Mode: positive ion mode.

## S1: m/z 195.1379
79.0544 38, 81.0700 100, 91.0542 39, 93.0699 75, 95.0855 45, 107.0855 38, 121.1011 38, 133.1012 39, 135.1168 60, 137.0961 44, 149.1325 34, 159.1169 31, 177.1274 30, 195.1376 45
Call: Composition C12H19O2+; not identified further. tR 9.9 min.
Peak assignments: 79.0544 C6H7+ (C6H12O2 lost); 81.0700 C6H9+ (C6H10O2 lost); 91.0542 C7H7+ (C5H12O2 lost); 93.0699 C7H9+ (C5H10O2 lost); 95.0855 C7H11+ (C5H8O2 lost); 107.0855 C8H11+ (C4H8O2 lost); 121.1011 C9H13+ (C3H6O2 lost); 133.1012 C10H13+ (C2H6O2 lost); 135.1168 C10H15+ (C2H4O2 lost); 137.0961 C9H13O+ (C3H6O lost); 149.1325 C11H17+ (CH2O2 lost); 159.1169 C12H15+ (2 H2O lost); 177.1274 C12H17O+ (H2O lost); 195.1376 precursor

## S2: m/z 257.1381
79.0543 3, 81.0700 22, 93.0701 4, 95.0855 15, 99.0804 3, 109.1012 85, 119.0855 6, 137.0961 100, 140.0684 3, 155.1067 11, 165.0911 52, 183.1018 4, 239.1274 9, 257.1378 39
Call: Composition C13H21O5+; not identified further. tR 9.9 min.
Peak assignments: 81.0700 C6H9+ (C7H12O5 lost); 95.0855 C7H11+ (C6H10O5 lost); 109.1012 C8H13+ (C5H8O5 lost); 119.0855 C9H11+ (C4H10O5 lost); 137.0961 C9H13O+ (C4H8O4 lost); 155.1067 C9H15O2+ (C4H6O3 lost); 165.0911 C10H13O2+ (C3H8O3 lost); 183.1018 C10H15O3+ (C3H6O2 lost); 239.1274 C13H19O4+ (H2O lost); 257.1378 precursor

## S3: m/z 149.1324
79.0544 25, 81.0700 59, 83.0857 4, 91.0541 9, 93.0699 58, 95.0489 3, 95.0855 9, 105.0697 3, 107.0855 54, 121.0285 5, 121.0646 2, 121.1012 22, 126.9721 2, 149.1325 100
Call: Composition C11H17+; not identified further. tR 9.9 min.
Peak assignments: 79.0544 C6H7+ (C5H10 lost); 81.0700 C6H9+ (C5H8 lost); 83.0857 C6H11+ (C5H6 lost); 91.0541 C7H7+ (C4H10 lost); 93.0699 C7H9+ (C4H8 lost); 95.0855 C7H11+ (C4H6 lost); 105.0697 C8H9+ (C3H8 lost); 107.0855 C8H11+ (C3H6 lost); 121.1012 C9H13+ (C2H4 lost); 149.1325 precursor

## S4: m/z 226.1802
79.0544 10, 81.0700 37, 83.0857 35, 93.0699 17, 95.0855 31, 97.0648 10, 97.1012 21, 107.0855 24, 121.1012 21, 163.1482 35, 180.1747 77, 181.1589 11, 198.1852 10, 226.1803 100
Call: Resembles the [M+H-H2O]+ spectrum of Brassylic acid (O=C(O)CCCCCCCCCCCC(=O)O, m/z 227.1642); the precursor differs by +HN -O. (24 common, 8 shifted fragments) Ion formula C13H24NO2+. Suggests O replaced by NH (such as acid to amide). The scaffold is a hypothesis. tR 10.0 min.
Peak assignments: 79.0544 C6H7+ (C7H17NO2 lost); 81.0700 C6H9+ (C7H15NO2 lost); 83.0857 C6H11+ (C7H13NO2 lost); 93.0699 C7H9+ (C6H15NO2 lost); 95.0855 C7H11+ (C6H13NO2 lost); 97.0648 C6H9O+ (C7H15NO lost); 97.1012 C7H13+ (C6H11NO2 lost); 107.0855 C8H11+ (C5H13NO2 lost); 121.1012 C9H13+ (C4H11NO2 lost); 163.1482 C12H19+ (CH5NO2 lost); 180.1747 C12H22N+ (CH2O2 lost); 181.1589 C12H21O+ (CH3NO lost); 226.1803 precursor

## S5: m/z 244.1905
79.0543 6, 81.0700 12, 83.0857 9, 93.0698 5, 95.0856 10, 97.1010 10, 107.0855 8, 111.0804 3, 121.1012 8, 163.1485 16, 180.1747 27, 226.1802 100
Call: Likely formula C13H25NO3 ([M+H]+, ion C13H26NO3+). Likely class: Fatty Acyls. tR 10.0 min.
Ranked candidates for C13H25NO3 [M+H]+: 13-amino-13-oxotridecanoic acid, NC(=O)CCCCCCCCCCCC(=O)O (in silico) (0.21); not listed (0.79)
Peak assignments: 79.0543 C6H7+ (C7H19NO3 lost); 81.0700 C6H9+ (C7H17NO3 lost); 83.0857 C6H11+ (C7H15NO3 lost); 93.0698 C7H9+ (C6H17NO3 lost); 95.0856 C7H11+ (C6H15NO3 lost); 97.1010 C7H13+ (C6H13NO3 lost); 107.0855 C8H11+ (C5H15NO3 lost); 121.1012 C9H13+ (C4H13NO3 lost); 163.1485 C12H19+ (CH7NO3 lost); 180.1747 C12H22N+ (CH2O2 + H2O lost); 226.1802 C13H24NO2+ (H2O lost)

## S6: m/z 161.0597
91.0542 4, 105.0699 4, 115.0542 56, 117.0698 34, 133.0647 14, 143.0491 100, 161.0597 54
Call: Likely formula C10H8O2 ([M+H]+, ion C10H9O2+). tR 10.0 min.
Peak assignments: 115.0542 C9H7+ (CH2O2 lost); 117.0698 C9H9+ (CO2 lost); 133.0647 C9H9O+ (CO lost); 143.0491 C10H7O+ (H2O lost); 161.0597 precursor

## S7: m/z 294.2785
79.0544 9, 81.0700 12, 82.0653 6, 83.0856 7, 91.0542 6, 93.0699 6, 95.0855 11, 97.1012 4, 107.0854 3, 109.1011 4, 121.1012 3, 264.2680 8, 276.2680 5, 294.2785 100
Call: Composition C19H36NO+; not identified further. tR 10.1 min.
Peak assignments: 79.0544 C6H7+; 81.0700 C6H9+; 82.0653 C5H8N+; 83.0856 C6H11+; 91.0542 C7H7+; 93.0699 C7H9+; 95.0855 C7H11+ (C12H25NO lost); 97.1012 C7H13+ (C12H23NO lost); 107.0854 C8H11+ (C11H25NO lost); 109.1011 C8H13+ (C11H23NO lost); 121.1012 C9H13+ (C10H23NO lost); 264.2680 C18H34N+ (CH2O lost); 276.2680 C19H34N+ (H2O lost); 294.2785 precursor

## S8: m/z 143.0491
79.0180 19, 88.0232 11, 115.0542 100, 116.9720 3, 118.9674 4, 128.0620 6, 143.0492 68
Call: Composition C10H7O+; not identified further. tR 10.1 min.
Peak assignments: 79.0180 C5H3O+ (C5H4 lost); 115.0542 C9H7+ (CO lost); 143.0492 precursor

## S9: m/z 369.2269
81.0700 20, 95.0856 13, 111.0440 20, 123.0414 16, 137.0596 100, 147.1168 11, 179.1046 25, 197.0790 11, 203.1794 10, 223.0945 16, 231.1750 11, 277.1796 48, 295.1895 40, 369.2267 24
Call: Composition C20H33O6+; not identified further. tR 10.1 min.
Peak assignments: 81.0700 C6H9+; 95.0856 C7H11+; 111.0440 C6H7O2+; 137.0596 C8H9O2+; 147.1168 C11H15+; 203.1794 C15H23+ (C5H10O6 lost); 231.1750 C16H23O+ (C4H10O5 lost); 277.1796 C17H25O3+ (C3H8O3 lost); 295.1895 C17H27O4+ (C3H6O2 lost); 369.2267 precursor

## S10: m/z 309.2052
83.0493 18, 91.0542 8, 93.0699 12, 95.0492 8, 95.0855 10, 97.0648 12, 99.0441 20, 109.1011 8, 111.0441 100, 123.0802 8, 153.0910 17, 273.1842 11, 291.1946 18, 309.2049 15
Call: Composition C18H29O4+; not identified further. tR 10.1 min.
Peak assignments: 83.0493 C5H7O+; 91.0542 C7H7+; 93.0699 C7H9+; 95.0492 C6H7O+; 95.0855 C7H11+; 97.0648 C6H9O+; 99.0441 C5H7O2+; 109.1011 C8H13+; 111.0441 C6H7O2+ (C12H22O2 lost); 123.0802 C8H11O+ (C10H18O3 lost); 153.0910 C9H13O2+ (C9H16O2 lost); 273.1842 C18H25O2+ (2 H2O lost); 291.1946 C18H27O3+ (H2O lost); 309.2049 precursor

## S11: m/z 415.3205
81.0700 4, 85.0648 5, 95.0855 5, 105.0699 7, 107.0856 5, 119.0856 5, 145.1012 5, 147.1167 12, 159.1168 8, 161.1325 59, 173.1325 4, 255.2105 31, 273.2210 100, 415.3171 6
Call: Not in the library, but it fragments like Tigogenin (CC1CCC2(OC1)OC1CC3C4CCC5CC(O)CCC5(C)C4CCC3(C)C1C2C) offset by -2.0157 = -H2. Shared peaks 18, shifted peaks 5. So [M+H]+ of C27H42O3. Suggests two fewer hydrogens (one more ring or double bond). The formula is firmer than the structure. tR 10.2 min.
Peak assignments: 81.0700 C6H9+; 95.0855 C7H11+; 105.0699 C8H9+; 107.0856 C8H11+; 119.0856 C9H11+; 145.1012 C11H13+; 147.1167 C11H15+; 159.1168 C12H15+; 161.1325 C12H17+; 173.1325 C13H17+; 255.2105 C19H27+ (C8H16O3 lost); 273.2210 C19H29O+ (C8H14O2 lost); 415.3171 precursor

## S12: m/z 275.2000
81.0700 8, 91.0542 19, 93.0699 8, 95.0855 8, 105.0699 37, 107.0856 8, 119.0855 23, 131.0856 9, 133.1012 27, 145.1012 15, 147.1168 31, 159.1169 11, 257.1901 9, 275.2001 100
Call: Composition C18H27O2+; not identified further. Likely class: Fatty Acyls. tR 10.2 min.
Peak assignments: 81.0700 C6H9+ (C12H18O2 lost); 91.0542 C7H7+ (C11H20O2 lost); 93.0699 C7H9+ (C11H18O2 lost); 95.0855 C7H11+ (C11H16O2 lost); 105.0699 C8H9+ (C10H18O2 lost); 107.0856 C8H11+ (C10H16O2 lost); 119.0855 C9H11+ (C9H16O2 lost); 131.0856 C10H11+ (C8H16O2 lost); 133.1012 C10H13+ (C8H14O2 lost); 145.1012 C11H13+ (C7H14O2 lost); 147.1168 C11H15+ (C7H12O2 lost); 159.1169 C12H15+ (C6H12O2 lost); 257.1901 C18H25O+ (H2O lost); 275.2001 precursor

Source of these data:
Organism: Solanum lycopersicum
Acquired on: Q Exactive
Preparation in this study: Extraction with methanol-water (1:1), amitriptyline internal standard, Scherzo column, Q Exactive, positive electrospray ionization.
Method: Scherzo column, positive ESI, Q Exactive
Time: 2 days post planting
Material: Seedling
Extract: methanol-water (1:1)
Title: Tomato Endophyte Positive Mode
Keywords: Tomato, Endophyte
Repository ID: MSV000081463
